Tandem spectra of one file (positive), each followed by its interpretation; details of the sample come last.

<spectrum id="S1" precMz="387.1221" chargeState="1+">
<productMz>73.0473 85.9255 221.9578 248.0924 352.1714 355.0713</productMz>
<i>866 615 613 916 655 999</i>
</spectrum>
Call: No annotation. Retention 243 s. Collision energy 35.

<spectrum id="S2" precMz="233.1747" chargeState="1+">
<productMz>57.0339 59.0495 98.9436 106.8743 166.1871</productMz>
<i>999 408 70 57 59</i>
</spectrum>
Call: Ion formula C12H25O4+; adduct and structure open. Confidence 0.94. Retention 238 s. Collision energy 35.
Candidates, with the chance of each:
  3-[3-(3-prop-2-enoxypropoxy)propoxy]propan-1-ol, C=CCOCCCOCCCOCCCO as [M+H]+ (6%)
  Tetrapropylene glycol, CC(O)COC(C)COC(C)COC(C)CO as [M+H-H2O]+ (5%)
  CC=COC(C)COCC(C)OCC(C)O as [M+H]+ (in silico) (3%)
  not listed (86%)
Fragment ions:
  57.0339 C3H5O+
  59.0495 C3H7O+

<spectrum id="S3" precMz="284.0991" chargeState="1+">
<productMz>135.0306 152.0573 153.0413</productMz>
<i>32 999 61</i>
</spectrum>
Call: Likely formula C10H13N5O5 ([M+H]+, ion C10H14N5O5+). Confidence 1.00. Retention 240 s. Collision energy 35.
Candidates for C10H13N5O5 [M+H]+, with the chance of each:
  Guanosine, Nc1nc2c(ncn2C2OC(CO)C(O)C2O)c(=O)[nH]1 (43%)
  not listed (57%)
Fragment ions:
  152.0573 C5H6N5O+
  153.0413 C5H5N4O2+

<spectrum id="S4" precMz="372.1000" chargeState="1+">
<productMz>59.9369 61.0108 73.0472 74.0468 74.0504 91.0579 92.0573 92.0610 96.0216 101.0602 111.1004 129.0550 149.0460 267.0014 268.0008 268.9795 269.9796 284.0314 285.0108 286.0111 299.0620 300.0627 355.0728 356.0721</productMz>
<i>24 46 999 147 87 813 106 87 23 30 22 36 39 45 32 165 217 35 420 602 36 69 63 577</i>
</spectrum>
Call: Unknown. Retention 244 s. Collision energy 35.

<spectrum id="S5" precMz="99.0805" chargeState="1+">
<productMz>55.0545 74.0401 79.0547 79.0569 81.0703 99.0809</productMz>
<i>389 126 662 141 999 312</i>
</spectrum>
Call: Likely formula C6H10O ([M+H]+, ion C6H11O+). Confidence 0.76. Retention 242 s. Collision energy 35.
Candidates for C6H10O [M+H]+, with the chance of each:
  Cyclohexanone, O=C1CCCCC1 (21%)
  3-methylcyclopentanone, CC1CCC(=O)C1 (8%)
  4-hexen-3-one, CC=CC(=O)CC (7%)
  not listed (64%)
Fragment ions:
  55.0545 C4H7+ (loss of C2H4O)
  81.0703 C6H9+ (loss of H2O)
  99.0809 C6H11O+ precursor

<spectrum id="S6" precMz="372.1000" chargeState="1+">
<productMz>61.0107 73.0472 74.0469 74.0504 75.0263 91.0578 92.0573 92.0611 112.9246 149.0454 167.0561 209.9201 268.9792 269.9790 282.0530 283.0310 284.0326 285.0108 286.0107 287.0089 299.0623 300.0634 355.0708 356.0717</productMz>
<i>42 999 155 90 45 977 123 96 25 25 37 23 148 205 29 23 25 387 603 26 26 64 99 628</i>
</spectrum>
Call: No annotation. Retention 239 s. Collision energy 35.

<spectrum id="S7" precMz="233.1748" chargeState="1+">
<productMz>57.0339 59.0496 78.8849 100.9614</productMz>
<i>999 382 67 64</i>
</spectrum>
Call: Ion formula C12H25O4+; adduct and structure open. Confidence 0.97. Retention 242 s. Collision energy 35.
Candidates, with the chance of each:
  3-[3-(3-prop-2-enoxypropoxy)propoxy]propan-1-ol, C=CCOCCCOCCCOCCCO as [M+H]+ (6%)
  Tetrapropylene glycol, CC(O)COC(C)COC(C)COC(C)CO as [M+H-H2O]+ (5%)
  CC=COC(C)COCC(C)OCC(C)O as [M+H]+ (in silico) (3%)
  not listed (86%)
Fragment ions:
  57.0339 C3H5O+
  59.0496 C3H7O+

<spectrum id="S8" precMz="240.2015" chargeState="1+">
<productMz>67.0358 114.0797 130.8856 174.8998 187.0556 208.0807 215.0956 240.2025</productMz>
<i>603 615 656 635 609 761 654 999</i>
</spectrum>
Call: No confident match or formula. Retention 243 s. Collision energy 35.

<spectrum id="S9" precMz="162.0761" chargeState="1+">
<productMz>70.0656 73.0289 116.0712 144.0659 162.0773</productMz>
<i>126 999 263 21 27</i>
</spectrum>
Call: Ion formula C6H12NO4+; adduct and structure open. Confidence 0.99. Retention 240 s. Collision energy 35.
Fragment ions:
  70.0656 C4H8N+ (loss of C2H4O4)
  73.0289 C3H5O2+ (loss of C3H7NO2)
  116.0712 C5H10NO2+ (loss of CH2O2)
  162.0773 C6H12NO4+ precursor

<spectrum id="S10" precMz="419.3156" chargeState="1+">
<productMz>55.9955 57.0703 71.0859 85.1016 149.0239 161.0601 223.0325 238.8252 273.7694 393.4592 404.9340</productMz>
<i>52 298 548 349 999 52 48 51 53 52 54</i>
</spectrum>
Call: Level 4: C26H42O4 | [M+H]+. Retention 236 s. Collision energy 35.
Fragment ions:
  57.0703 C4H9+
  71.0859 C5H11+
  85.1016 C6H13+
  149.0239 C8H5O3+
  161.0601 C10H9O2+

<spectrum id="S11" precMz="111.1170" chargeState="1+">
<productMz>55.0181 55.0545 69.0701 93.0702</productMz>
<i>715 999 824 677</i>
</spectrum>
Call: Ion formula C8H15+; adduct and structure open. Confidence 1.00. Retention 240 s. Collision energy 35.
Fragment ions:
  55.0545 C4H7+ (loss of C4H8)
  69.0701 C5H9+ (loss of C3H6)

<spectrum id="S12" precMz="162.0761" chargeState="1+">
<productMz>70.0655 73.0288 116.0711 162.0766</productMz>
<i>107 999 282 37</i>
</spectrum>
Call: Ion formula C6H12NO4+; adduct and structure open. Confidence 0.99. Retention 245 s. Collision energy 35.
Fragment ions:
  70.0655 C4H8N+ (loss of C2H4O4)
  73.0288 C3H5O2+ (loss of C3H7NO2)
  116.0711 C5H10NO2+ (loss of CH2O2)
  162.0766 C6H12NO4+ precursor

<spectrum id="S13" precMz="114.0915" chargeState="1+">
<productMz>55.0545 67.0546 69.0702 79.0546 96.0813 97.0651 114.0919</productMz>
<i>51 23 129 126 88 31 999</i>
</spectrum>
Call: Ion formula C6H12NO+; adduct and structure open. Confidence 1.00. Retention 241 s. Collision energy 35.
Fragment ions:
  55.0545 C4H7+ (loss of C2H5NO)
  67.0546 C5H7+ (loss of CH5NO)
  69.0702 C5H9+ (loss of CH3NO)
  79.0546 C6H7+ (loss of H2O + NH3)
  96.0813 C6H10N+ (loss of H2O)
  97.0651 C6H9O+ (loss of NH3)
  114.0919 C6H12NO+ precursor

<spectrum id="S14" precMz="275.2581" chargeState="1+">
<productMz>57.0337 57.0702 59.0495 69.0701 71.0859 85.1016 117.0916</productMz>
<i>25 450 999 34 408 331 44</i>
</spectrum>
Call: Likely formula C16H34O3 ([M+H]+, ion C16H35O3+). Confidence 0.99. Retention 240 s. Collision energy 35.
Candidates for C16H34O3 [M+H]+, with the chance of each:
  1-(1-decoxypropan-2-yloxy)propan-2-ol, CCCCCCCCCCOCC(C)OCC(C)O (11%)
  CC(C)CCCC(C)CCOCC(C)OCC(C)O (in silico) (8%)
  not listed (81%)
Fragment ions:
  57.0702 C4H9+
  59.0495 C3H7O+
  71.0859 C5H11+
  85.1016 C6H13+
  117.0916 C6H13O2+

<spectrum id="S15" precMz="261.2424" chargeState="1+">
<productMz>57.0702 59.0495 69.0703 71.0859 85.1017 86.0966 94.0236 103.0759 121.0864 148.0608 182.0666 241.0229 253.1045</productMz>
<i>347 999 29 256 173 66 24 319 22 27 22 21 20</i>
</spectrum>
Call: Likely formula C15H32O3 ([M+H]+, ion C15H33O3+). Confidence 0.96. Retention 241 s. Collision energy 35.
Candidates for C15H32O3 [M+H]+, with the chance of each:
  1-[2-(2-methoxyethoxy)ethoxy]decane, CCCCCCCCCCOCCOCCOC (45%)
  not listed (55%)
Fragment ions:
  57.0702 C4H9+
  59.0495 C3H7O+
  71.0859 C5H11+
  85.1017 C6H13+
  103.0759 C5H11O2+

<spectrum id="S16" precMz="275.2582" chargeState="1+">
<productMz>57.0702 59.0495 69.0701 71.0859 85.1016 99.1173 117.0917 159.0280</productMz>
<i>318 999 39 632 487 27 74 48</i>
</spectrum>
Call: Likely formula C16H34O3 ([M+H]+, ion C16H35O3+). Confidence 0.99. Retention 245 s. Collision energy 35.
Candidates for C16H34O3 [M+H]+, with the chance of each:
  1-(1-decoxypropan-2-yloxy)propan-2-ol, CCCCCCCCCCOCC(C)OCC(C)O (11%)
  CC(C)CCCC(C)CCOCC(C)OCC(C)O (in silico) (8%)
  not listed (81%)
Fragment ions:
  57.0702 C4H9+
  59.0495 C3H7O+
  71.0859 C5H11+
  85.1016 C6H13+
  117.0917 C6H13O2+

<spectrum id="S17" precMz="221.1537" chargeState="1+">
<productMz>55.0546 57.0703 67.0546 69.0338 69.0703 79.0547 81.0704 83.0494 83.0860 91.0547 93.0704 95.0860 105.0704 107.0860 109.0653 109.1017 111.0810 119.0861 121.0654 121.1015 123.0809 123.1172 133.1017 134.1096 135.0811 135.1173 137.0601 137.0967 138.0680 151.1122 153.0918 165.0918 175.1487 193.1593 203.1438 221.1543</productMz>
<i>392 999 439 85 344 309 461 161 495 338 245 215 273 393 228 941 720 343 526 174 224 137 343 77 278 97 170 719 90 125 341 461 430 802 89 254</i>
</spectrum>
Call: Ion formula C14H21O2+; adduct and structure open. Confidence 1.00. Retention 239 s. Collision energy 35.
Fragment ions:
  55.0546 C4H7+
  57.0703 C4H9+
  67.0546 C5H7+
  69.0338 C4H5O+
  69.0703 C5H9+
  79.0547 C6H7+
  81.0704 C6H9+
  83.0494 C5H7O+
  83.0860 C6H11+
  91.0547 C7H7+
  93.0704 C7H9+
  95.0860 C7H11+
  105.0704 C8H9+
  107.0860 C8H11+
  109.0653 C7H9O+
  109.1017 C8H13+
  111.0810 C7H11O+
  119.0861 C9H11+
  121.0654 C8H9O+
  121.1015 C9H13+
  123.0809 C8H11O+ (loss of C6H10O)
  123.1172 C9H15+ (loss of C5H6O2)
  133.1017 C10H13+ (loss of C4H8O2)
  135.0811 C9H11O+ (loss of C5H10O)
  135.1173 C10H15+ (loss of C4H6O2)
  137.0601 C8H9O2+ (loss of C6H12)
  137.0967 C9H13O+ (loss of C5H8O)
  151.1122 C10H15O+ (loss of C4H6O)
  153.0918 C9H13O2+ (loss of C5H8)
  165.0918 C10H13O2+ (loss of C4H8)
  175.1487 C13H19+ (loss of CH2O2)
  193.1593 C13H21O+ (loss of CO)
  203.1438 C14H19O+ (loss of H2O)
  221.1543 C14H21O2+ precursor

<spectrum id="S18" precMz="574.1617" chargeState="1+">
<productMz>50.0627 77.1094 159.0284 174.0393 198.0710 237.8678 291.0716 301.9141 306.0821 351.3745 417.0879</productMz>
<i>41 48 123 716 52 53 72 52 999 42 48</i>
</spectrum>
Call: No confident match or formula. Retention 237 s. Collision energy 35.

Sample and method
Source: Vibrio cholerae
MS platform: Thermo Fusion Orbitrap
Run details: method: rp pos; strain: N16961 background; material: bacterial cells; factor: mutanat; sample source: Bacterial origin
Study: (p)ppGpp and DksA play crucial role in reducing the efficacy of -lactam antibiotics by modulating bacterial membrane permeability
